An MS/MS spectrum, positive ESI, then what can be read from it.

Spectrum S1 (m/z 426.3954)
90.0548   100.0 "C3H8NO2+",
95.0855   18.6 "C7H11+",
123.0406   13.8,
237.1090   13.0,
81.0695   11.3 "C6H9+",
295.1530   10.9,
181.0843   10.7,
408.4207   10.5,
109.1011   9.8 "C8H13+",
209.0801   7.9,
195.0975   7.8,
409.4221   6.5,
235.1322   5.9,
253.1010   5.7,
309.1324   5.5,
85.0986   5.2,
293.1421   5.2,
83.0861   4.6 "C6H11+"
Best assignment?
Likely formula C26H51NO3 ([M+H]+, ion C26H52NO3+). Eluted at 10.2 min.
Candidates for C26H51NO3 [M+H]+, with the chance of each: Ala-C23:0, CCCCCCCCCCCCCCCCCCCCCCC(=O)NC(C)C(=O)O (in silico), p=0.11 | not listed, p=0.89

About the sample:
Instrument: maXis
Method: LC-MS/MS positive mode, maXis Q-ToF
Run type: standard
Material: synthetic N-acyl amide mixture from C23:0 fatty acid
Study: Synthetic mixtures of acyl amides
Keywords: acyl amides, lipid
